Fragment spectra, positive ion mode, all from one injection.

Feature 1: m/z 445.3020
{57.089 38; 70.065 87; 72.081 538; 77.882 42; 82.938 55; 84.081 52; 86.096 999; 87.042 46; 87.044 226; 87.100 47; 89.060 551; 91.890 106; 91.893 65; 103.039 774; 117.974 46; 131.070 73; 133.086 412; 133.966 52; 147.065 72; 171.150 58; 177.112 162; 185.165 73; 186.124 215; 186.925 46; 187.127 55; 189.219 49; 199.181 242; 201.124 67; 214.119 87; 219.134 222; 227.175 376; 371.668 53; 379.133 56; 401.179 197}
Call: Ion C21H41N4O6+, likely [M+H]+ of C21H40N4O6; structure open. (p = 0.94). tR 2.5 min.
Peak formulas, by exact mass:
- 70.065: C4H8N+
- 72.081: C4H10N+
- 84.081: C5H10N+
- 86.096: C5H12N+
- 87.044: C4H7O2+
- 103.039: C4H7O3+
- 131.070: C6H11O3+
- 147.065: C6H11O4+
- 171.150: C9H19N2O+
- 185.165: C10H21N2O+
- 186.124: C8H16N3O2+
- 199.181: C11H23N2O+
- 201.124: C9H17N2O3+
- 214.119: C9H16N3O3+
- 219.134: C9H19N2O4+
- 227.175: C12H23N2O2+

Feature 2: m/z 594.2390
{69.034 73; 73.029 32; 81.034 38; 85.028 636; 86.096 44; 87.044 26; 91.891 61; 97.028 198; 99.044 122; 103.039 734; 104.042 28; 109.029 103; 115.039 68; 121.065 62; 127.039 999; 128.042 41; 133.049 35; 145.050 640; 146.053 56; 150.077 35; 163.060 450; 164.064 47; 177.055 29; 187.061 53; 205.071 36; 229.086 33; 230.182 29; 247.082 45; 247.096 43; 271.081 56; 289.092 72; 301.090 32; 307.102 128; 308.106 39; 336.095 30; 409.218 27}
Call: Ion C25H40NO15+, likely [M+NH4]+ of C25H36O15; structure open. Class: Saccharolipids. (p = 0.97). tR 2.6 min.
Peak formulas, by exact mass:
- 69.034: C4H5O+
- 85.028: C4H5O2+
- 97.028: C5H5O2+
- 99.044: C5H7O2+
- 103.039: C4H7O3+
- 109.029: C6H5O2+
- 115.039: C5H7O3+
- 121.065: C8H9O+
- 127.039: C6H7O3+
- 145.050: C6H9O4+
- 163.060: C6H11O5+
- 187.061: C8H11O5+
- 247.082: C10H15O7+
- 247.096: C14H15O4+
- 271.081: C12H15O7+
- 289.092: C12H17O8+
- 307.102: C12H19O9+

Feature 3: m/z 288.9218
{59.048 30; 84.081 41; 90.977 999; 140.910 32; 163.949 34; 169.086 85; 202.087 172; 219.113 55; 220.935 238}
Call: Unknown. tR 2.7 min.

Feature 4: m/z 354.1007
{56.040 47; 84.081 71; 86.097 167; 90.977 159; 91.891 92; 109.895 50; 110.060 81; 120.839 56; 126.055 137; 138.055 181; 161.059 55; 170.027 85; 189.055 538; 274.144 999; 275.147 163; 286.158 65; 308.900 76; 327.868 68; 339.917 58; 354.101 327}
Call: Ion C16H20NO6S+, likely [M+H]+ of C16H19NO6S; structure open. (p = 0.93). tR 3.5 min.
Peak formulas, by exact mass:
- 84.081: C5H10N+
- 86.097: C5H12N+
- 110.060: C6H8NO+
- 126.055: C6H8NO2+
- 138.055: C7H8NO2+
- 161.059: C10H9O2+ (loss of C6H11NO4S)
- 170.027: C7H8NO2S+ (loss of C9H12O4)
- 189.055: C11H9O3+ (loss of C5H11NO3S)
- 274.144: C16H20NO3+ (loss of SO3)
- 354.101: precursor
Ranked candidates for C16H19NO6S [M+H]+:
- 11% O=C(C=CC=Cc1ccc(O)c(OS(=O)(=O)O)c1)N1CCCCC1 (in silico)
- 9% O=C(C=CC=Cc1ccc(OS(=O)(=O)O)c(O)c1)N1CCCCC1 (in silico)
- 80% not listed

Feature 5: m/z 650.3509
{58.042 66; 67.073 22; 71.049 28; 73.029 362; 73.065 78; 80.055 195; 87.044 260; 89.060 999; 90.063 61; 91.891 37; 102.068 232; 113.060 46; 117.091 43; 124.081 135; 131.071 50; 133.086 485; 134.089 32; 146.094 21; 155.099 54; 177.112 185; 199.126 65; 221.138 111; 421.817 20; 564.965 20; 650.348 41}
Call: Ion C32H53NNaO11+, likely [M+Na]+ of C32H53NO11; structure open. Class: Steroids and steroid derivatives. Another ion of the same compound would help confirm this. (p = 0.90). tR 3.6 min.
Peak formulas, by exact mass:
- 73.029: C3H5O2+
- 73.065: C4H9O+
- 87.044: C4H7O2+
- 89.060: C4H9O2+
- 113.060: C6H9O2+
- 117.091: C6H13O2+
- 131.071: C6H11O3+
- 133.086: C6H13O3+
- 177.112: C8H17O4+
- 221.138: C10H21O5+
- 650.348: precursor

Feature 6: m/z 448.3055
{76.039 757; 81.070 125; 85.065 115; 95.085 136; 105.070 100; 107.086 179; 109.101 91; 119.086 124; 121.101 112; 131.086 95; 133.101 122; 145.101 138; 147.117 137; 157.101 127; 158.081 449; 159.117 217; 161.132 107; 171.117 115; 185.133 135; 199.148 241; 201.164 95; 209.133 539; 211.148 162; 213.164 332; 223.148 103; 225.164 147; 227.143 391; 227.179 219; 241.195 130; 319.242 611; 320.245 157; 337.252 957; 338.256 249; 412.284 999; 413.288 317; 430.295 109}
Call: glycocholic acid, C26H43NO6, [M+H-H2O]+, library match (level 2). SMILES CC(CCC(O)=NCC(=O)O)C1CCC2C3C(O)CC4CC(O)CCC4(C)C3CC(O)C12C. Class: Lipids and lipid-like molecules > Steroids and steroid derivatives. tR 3.9 min.
Peak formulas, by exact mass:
- 76.039: C2H6NO2+
- 81.070: C6H9+
- 85.065: C5H9O+
- 95.085: C7H11+
- 105.070: C8H9+
- 107.086: C8H11+
- 109.101: C8H13+
- 119.086: C9H11+
- 121.101: C9H13+
- 131.086: C10H11+
- 133.101: C10H13+
- 145.101: C11H13+
- 147.117: C11H15+
- 157.101: C12H13+
- 158.081: C7H12NO3+
- 159.117: C12H15+
- 161.132: C12H17+
- 171.117: C13H15+
- 185.133: C14H17+
- 199.148: C15H19+
- 201.164: C15H21+
- 209.133: C16H17+
- 211.148: C16H19+
- 213.164: C16H21+
- 223.148: C17H19+
- 225.164: C17H21+
- 227.143: C16H19O+
- 227.179: C17H23+
- 241.195: C18H25+
- 319.242: C24H31+ (loss of C2H11NO5)
- 337.252: C24H33O+ (loss of C2H9NO4)
- 412.284: C26H38NO3+ (loss of 2 H2O)
- 430.295: C26H40NO4+ (loss of H2O)

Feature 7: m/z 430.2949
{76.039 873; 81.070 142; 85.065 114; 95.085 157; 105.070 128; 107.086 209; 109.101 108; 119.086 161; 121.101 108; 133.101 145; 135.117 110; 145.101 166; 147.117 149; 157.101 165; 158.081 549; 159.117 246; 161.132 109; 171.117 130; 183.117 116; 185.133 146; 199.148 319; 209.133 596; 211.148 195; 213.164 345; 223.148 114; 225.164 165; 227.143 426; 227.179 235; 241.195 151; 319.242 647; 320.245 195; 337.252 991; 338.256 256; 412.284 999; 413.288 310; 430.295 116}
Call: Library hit: glycocholic acid; C26H43NO6; [M+H-2H2O]+; CC(CCC(O)=NCC(=O)O)C1CCC2C3C(O)CC4CC(O)CCC4(C)C3CC(O)C12C. Compound class: Lipids and lipid-like molecules > Steroids and steroid derivatives. tR 3.9 min.
Peak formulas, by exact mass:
- 76.039: C2H6NO2+
- 81.070: C6H9+
- 85.065: C5H9O+
- 95.085: C7H11+
- 105.070: C8H9+
- 107.086: C8H11+
- 109.101: C8H13+
- 119.086: C9H11+
- 121.101: C9H13+
- 133.101: C10H13+
- 135.117: C10H15+
- 145.101: C11H13+
- 147.117: C11H15+
- 157.101: C12H13+
- 158.081: C7H12NO3+
- 159.117: C12H15+
- 161.132: C12H17+
- 171.117: C13H15+
- 183.117: C14H15+
- 185.133: C14H17+
- 199.148: C15H19+
- 209.133: C16H17+
- 211.148: C16H19+
- 213.164: C16H21+
- 223.148: C17H19+
- 225.164: C17H21+
- 227.143: C16H19O+
- 227.179: C17H23+
- 241.195: C18H25+ (loss of C8H15NO4)
- 319.242: C24H31+ (loss of C2H9NO4)
- 337.252: C24H33O+ (loss of C2H7NO3)
- 412.284: C26H38NO3+ (loss of H2O)
- 430.295: precursor

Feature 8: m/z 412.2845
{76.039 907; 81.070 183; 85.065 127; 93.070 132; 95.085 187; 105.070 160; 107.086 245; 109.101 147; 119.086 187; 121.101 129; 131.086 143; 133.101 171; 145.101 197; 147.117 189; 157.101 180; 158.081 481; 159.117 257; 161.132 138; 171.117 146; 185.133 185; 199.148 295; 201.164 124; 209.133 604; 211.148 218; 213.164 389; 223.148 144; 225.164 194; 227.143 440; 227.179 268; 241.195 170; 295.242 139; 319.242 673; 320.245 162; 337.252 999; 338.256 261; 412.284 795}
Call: Ion formula C26H38NO3+; adduct and structure open. Class: Steroids and steroid derivatives. (p = 0.99) Co-elutes with scan 6, which gives this ion as a fragment: possibly formed in the source. tR 3.9 min.
Peak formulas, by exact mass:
- 76.039: C2H6NO2+
- 81.070: C6H9+
- 85.065: C5H9O+
- 93.070: C7H9+
- 95.085: C7H11+
- 105.070: C8H9+
- 107.086: C8H11+
- 109.101: C8H13+
- 119.086: C9H11+
- 121.101: C9H13+
- 131.086: C10H11+
- 133.101: C10H13+
- 145.101: C11H13+
- 147.117: C11H15+
- 157.101: C12H13+
- 158.081: C7H12NO3+
- 159.117: C12H15+
- 161.132: C12H17+
- 171.117: C13H15+
- 185.133: C14H17+
- 199.148: C15H19+
- 201.164: C15H21+
- 209.133: C16H17+
- 211.148: C16H19+
- 213.164: C16H21+ (loss of C10H17NO3)
- 223.148: C17H19+ (loss of C9H19NO3)
- 225.164: C17H21+ (loss of C9H17NO3)
- 227.143: C16H19O+ (loss of C10H19NO2)
- 227.179: C17H23+ (loss of C9H15NO3)
- 241.195: C18H25+ (loss of C8H13NO3)
- 295.242: C22H31+ (loss of C4H7NO3)
- 319.242: C24H31+ (loss of C2H7NO3)
- 337.252: C24H33O+ (loss of C2H5NO2)
- 412.284: precursor

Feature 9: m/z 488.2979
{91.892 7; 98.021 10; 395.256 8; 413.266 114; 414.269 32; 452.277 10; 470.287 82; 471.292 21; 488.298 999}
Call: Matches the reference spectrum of glycocholic acid. Formula C26H43NO6, ion [M+Na]+, structure CC(CCC(O)=NCC(=O)O)C1CCC2C3C(O)CC4CC(O)CCC4(C)C3CC(O)C12C. Class: Lipids and lipid-like molecules > Steroids and steroid derivatives. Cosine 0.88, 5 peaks. tR 3.9 min.
Peak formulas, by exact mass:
- 98.021: C2H5NNaO2+
- 395.256: C24H36NaO3+ (loss of C2H7NO3)
- 413.266: C24H38NaO4+ (loss of C2H5NO2)
- 470.287: C26H41NNaO5+ (loss of H2O)
- 488.298: precursor

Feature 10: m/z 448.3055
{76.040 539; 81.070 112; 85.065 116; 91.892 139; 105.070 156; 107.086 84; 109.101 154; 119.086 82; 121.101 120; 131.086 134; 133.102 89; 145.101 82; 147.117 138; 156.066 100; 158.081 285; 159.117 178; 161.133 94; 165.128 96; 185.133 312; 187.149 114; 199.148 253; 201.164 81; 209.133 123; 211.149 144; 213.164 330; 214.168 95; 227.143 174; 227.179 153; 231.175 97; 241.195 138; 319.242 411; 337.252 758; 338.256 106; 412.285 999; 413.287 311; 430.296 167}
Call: Ion formula C26H42NO5+; adduct and structure open. Class: Steroids and steroid derivatives. (p = 1.00). tR 4.3 min.
Peak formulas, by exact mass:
- 76.040: C2H6NO2+
- 81.070: C6H9+
- 85.065: C5H9O+
- 105.070: C8H9+
- 107.086: C8H11+
- 109.101: C8H13+
- 119.086: C9H11+
- 121.101: C9H13+
- 131.086: C10H11+
- 133.102: C10H13+
- 145.101: C11H13+
- 147.117: C11H15+
- 156.066: C7H10NO3+
- 158.081: C7H12NO3+
- 159.117: C12H15+
- 161.133: C12H17+
- 165.128: C11H17O+
- 185.133: C14H17+
- 187.149: C14H19+
- 199.148: C15H19+
- 201.164: C15H21+
- 209.133: C16H17+
- 211.149: C16H19+
- 213.164: C16H21+
- 227.143: C16H19O+
- 227.179: C17H23+
- 231.175: C16H23O+
- 241.195: C18H25+
- 319.242: C24H31+ (loss of C2H11NO5)
- 337.252: C24H33O+ (loss of C2H9NO4)
- 412.285: C26H38NO3+ (loss of 2 H2O)
- 430.296: C26H40NO4+ (loss of H2O)

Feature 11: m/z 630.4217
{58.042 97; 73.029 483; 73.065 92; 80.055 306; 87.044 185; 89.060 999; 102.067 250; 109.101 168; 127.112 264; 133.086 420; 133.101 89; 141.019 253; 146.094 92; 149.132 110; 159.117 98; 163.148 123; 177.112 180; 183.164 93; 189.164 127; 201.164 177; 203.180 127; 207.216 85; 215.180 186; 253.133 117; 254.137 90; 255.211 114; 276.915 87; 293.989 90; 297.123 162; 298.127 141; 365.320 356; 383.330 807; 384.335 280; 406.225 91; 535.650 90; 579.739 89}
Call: Ion C33H60NO10+, likely [M+NH4]+ of C33H56O10; structure open. (p = 0.95). tR 4.3 min.
Peak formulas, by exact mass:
- 73.029: C3H5O2+
- 73.065: C4H9O+
- 87.044: C4H7O2+
- 89.060: C4H9O2+
- 109.101: C8H13+
- 127.112: C8H15O+
- 133.086: C6H13O3+
- 133.101: C10H13+
- 141.019: C6H5O4+
- 149.132: C11H17+
- 159.117: C12H15+
- 163.148: C12H19+
- 177.112: C8H17O4+
- 189.164: C14H21+
- 201.164: C15H21+
- 203.180: C15H23+
- 215.180: C16H23+
- 255.211: C19H27+

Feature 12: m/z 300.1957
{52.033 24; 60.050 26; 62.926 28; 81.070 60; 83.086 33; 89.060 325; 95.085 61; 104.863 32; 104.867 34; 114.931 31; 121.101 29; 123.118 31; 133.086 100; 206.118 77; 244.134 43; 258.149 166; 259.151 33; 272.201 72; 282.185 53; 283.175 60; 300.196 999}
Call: Ion formula C19H26NO2+; adduct and structure open. (p = 0.92). tR 4.7 min.
Peak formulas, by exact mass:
- 81.070: C6H9+
- 83.086: C6H11+
- 95.085: C7H11+
- 121.101: C9H13+ (loss of C10H13NO2)
- 123.118: C9H15+ (loss of C10H11NO2)
- 206.118: C12H16NO2+ (loss of C7H10)
- 244.134: C15H18NO2+ (loss of C4H8)
- 258.149: C16H20NO2+ (loss of C3H6)
- 272.201: C18H26NO+ (loss of CO)
- 282.185: C19H24NO+ (loss of H2O)
- 300.196: precursor

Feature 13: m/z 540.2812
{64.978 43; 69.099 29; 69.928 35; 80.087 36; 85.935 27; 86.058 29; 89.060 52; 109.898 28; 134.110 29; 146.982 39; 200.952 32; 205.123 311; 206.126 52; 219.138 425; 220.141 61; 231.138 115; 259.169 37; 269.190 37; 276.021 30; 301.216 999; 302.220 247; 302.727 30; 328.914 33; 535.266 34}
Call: Ion C27H42NO10+, likely [M+NH4]+ of C27H38O10; structure open. Class: Prenol lipids. (p = 0.96). tR 4.8 min.
Peak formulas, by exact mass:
- 89.060: C4H9O2+
- 205.123: C13H17O2+
- 219.138: C14H19O2+
- 231.138: C15H19O2+
- 301.216: C20H29O2+

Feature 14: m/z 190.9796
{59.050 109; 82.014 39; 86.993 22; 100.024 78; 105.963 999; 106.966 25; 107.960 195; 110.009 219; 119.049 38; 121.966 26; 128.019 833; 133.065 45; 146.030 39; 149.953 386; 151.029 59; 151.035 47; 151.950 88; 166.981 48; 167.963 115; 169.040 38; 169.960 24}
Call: Unknown. tR 4.9 min.

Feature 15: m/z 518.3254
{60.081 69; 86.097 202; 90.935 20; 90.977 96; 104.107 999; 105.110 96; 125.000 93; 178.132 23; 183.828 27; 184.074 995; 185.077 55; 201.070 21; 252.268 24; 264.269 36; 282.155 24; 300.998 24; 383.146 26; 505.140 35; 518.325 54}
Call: lysophosphatidylcholine; LPC 18:3; C26H48NO7P; [M+H]+. tR 4.9 min.
Peak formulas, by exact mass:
- 60.081: C3H10N+
- 86.097: C5H12N+
- 104.107: C5H14NO+
- 125.000: C2H6O4P+
- 184.074: C5H15NO4P+
- 518.325: precursor

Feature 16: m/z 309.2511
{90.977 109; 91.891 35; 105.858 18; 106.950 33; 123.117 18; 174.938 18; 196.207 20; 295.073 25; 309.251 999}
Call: Unknown. tR 5.0 min.

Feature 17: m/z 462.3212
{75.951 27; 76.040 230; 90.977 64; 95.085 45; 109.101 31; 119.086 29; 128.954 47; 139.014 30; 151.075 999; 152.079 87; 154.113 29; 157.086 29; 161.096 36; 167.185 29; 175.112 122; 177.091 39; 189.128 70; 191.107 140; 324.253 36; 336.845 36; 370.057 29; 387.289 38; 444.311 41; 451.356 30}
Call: Ion formula C27H44NO5+; adduct and structure open. (p = 1.00). tR 5.0 min.
Peak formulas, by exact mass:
- 76.040: C2H6NO2+
- 95.085: C7H11+
- 151.075: C9H11O2+
- 175.112: C12H15O+
- 189.128: C13H17O+
- 191.107: C12H15O2+
- 444.311: C27H42NO4+ (loss of H2O)

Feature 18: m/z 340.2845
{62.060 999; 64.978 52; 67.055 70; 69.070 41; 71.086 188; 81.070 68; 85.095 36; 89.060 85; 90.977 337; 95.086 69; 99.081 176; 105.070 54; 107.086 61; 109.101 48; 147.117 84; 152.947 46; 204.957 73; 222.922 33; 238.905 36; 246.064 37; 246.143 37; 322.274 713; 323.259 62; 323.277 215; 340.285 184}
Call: Ion C20H38NO3+, likely [M+H]+ of C20H37NO3; structure open. Class: Organonitrogen compounds. (p = 0.96). tR 5.1 min.
Peak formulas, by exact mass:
- 62.060: C2H8NO+
- 67.055: C5H7+
- 69.070: C5H9+
- 71.086: C5H11+
- 81.070: C6H9+
- 95.086: C7H11+
- 99.081: C6H11O+
- 105.070: C8H9+
- 107.086: C8H11+
- 109.101: C8H13+
- 147.117: C11H15+ (loss of C9H23NO3)
- 322.274: C20H36NO2+ (loss of H2O)
- 323.259: C20H35O3+ (loss of NH3)
- 340.285: precursor

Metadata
Species: Homo sapiens
Instrument: Q Exactive
Study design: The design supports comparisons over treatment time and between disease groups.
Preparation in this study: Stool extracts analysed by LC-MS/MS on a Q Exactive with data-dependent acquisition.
Sample: material: feces; clinical group: ulcerative colitis; time: week 3
Project: Untargeted Metabolomics Samples UCSD
Tags: untargeted metabolomics, LCMS
